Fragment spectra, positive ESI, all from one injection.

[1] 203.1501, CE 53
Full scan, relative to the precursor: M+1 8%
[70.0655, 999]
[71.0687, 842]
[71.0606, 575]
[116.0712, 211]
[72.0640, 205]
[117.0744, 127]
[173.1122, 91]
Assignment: C8H19N4O2+; most likely C8H18N4O2 as [M+H]+. No structure assigned. Class: Carboxylic acids and derivatives. Estimated probability 0.97. Observed at 878 s.
Chance of each structure for C8H18N4O2 [M+H]+: Symmetric dimethylarginine, CN=C(NC)NCCCC(N)C(=O)O 0.38; C[N+](C)=C(N)NCCCC(N)C(=O)[O-] 0.05; something else 0.57
Assigned peaks: 70.0655 = C4H8N+; 71.0606 = C3H7N2+; 116.0712 = C5H10NO2+

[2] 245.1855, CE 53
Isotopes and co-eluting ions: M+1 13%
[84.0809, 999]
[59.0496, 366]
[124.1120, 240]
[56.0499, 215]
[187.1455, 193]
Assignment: Ion formula C12H25N2O3+; adduct and structure open. Estimated probability 0.96. Observed at 881 s.
Chance of each structure for C12H24N2O3 [M+H]+: 2-amino-6-(hexanoylamino)hexanoic acid, CCCCCC(=O)NCCCCC(N)C(=O)O 0.12; 6-amino-2-(hexanoylamino)hexanoic acid, CCCCCC(=O)NC(CCCCN)C(=O)O 0.05; something else 0.83
Assigned peaks: 56.0499 = C3H6N+; 59.0496 = C3H7O+; 84.0809 = C5H10N+; 124.1120 = C8H14N+; 187.1455 = C9H19N2O2+

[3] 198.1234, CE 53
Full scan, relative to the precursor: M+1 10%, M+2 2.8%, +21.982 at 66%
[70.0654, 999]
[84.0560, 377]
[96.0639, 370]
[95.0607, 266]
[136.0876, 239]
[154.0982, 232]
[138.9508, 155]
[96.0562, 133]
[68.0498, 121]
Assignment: Ion formula C9H16N3O2+; adduct and structure open. Estimated probability 0.98. Observed at 885 s.
Assigned peaks: 68.0498 = C4H6N+; 70.0654 = C4H8N+; 84.0560 = C3H6N3+; 95.0607 = C5H7N2+; 96.0562 = C4H6N3+; 136.0876 = C7H10N3+; 154.0982 = C7H12N3O+

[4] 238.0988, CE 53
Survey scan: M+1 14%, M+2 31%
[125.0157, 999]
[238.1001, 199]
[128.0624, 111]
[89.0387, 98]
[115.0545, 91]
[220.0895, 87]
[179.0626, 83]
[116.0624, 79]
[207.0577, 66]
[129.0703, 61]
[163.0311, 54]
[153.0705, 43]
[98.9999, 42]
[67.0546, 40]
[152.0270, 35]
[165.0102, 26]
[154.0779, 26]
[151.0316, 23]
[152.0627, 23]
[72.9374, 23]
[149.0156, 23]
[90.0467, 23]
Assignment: Putatively Ketamine (C13H16ClNO, [M+H]+): c1ccc(C2(NC)CCCCC2=O)c(Cl)c1. Belongs to Benzenoids > Benzene and substituted derivatives. Observed at 888 s.
Assigned peaks: 67.0546 = C5H7+; 89.0387 = C7H5+; 98.9999 = C5H4Cl+; 115.0545 = C9H7+; 125.0157 = C7H6Cl+ chlorobenzyl; 128.0624 = C10H8+•; 129.0703 = C10H9+; 149.0156 = C9H6Cl+; 151.0316 = C9H8Cl+; 152.0270 = C8H7ClN+; 163.0311 = C10H8Cl+; 165.0102 = C9H6ClO+; 238.1001 = C13H17ClNO+ precursor

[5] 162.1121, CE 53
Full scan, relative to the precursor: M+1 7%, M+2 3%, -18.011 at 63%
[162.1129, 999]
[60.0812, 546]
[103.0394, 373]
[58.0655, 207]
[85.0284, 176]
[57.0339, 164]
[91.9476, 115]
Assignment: Ion formula C7H16NO3+; adduct and structure open. Estimated probability 1.00. Observed at 888 s.
Assigned peaks: 57.0339 = C3H5O+; 58.0655 = C3H8N+; 60.0812 = C3H10N+; 85.0284 = C4H5O2+; 103.0394 = C4H7O3+; 162.1129 = C7H16NO3+ precursor

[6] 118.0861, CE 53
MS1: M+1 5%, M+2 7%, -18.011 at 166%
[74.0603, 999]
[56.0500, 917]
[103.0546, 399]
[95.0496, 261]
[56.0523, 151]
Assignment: Ion formula C5H12NO2+; adduct and structure open. Estimated probability 0.99. Observed at 892 s.
Assigned peaks: 56.0500 = C3H6N+; 74.0603 = C3H8NO+

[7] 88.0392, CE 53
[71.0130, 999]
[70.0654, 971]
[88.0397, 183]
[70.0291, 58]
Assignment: Ion formula C3H6NO2+; adduct and structure open. Estimated probability 1.00. Observed at 895 s.
Assigned peaks: 70.0291 = C3H4NO+; 71.0130 = C3H3O2+; 88.0397 = C3H6NO2+ precursor

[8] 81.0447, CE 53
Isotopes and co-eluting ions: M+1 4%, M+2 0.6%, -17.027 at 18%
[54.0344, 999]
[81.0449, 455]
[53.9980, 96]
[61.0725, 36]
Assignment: Ion formula C4H5N2+; adduct and structure open. Estimated probability 0.99. Observed at 901 s.
Chance of each structure for C4H4N2 [M+H]+: Pyrimidine, c1cncnc1 0.14; Pyrazine, c1cnccn1 0.07; something else 0.79
Assigned peaks: 54.0344 = C3H4N+; 81.0449 = C4H5N2+ precursor

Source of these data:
Organism or sample type: Rattus norvegicus
Acquired on: Thermo Q Exactive Orbitrap
Time: 3 weeks treatment
Treatment: fluoxetine
Material: serum
Health: control (group housed)
Dose: 15 mg/kg/day
Run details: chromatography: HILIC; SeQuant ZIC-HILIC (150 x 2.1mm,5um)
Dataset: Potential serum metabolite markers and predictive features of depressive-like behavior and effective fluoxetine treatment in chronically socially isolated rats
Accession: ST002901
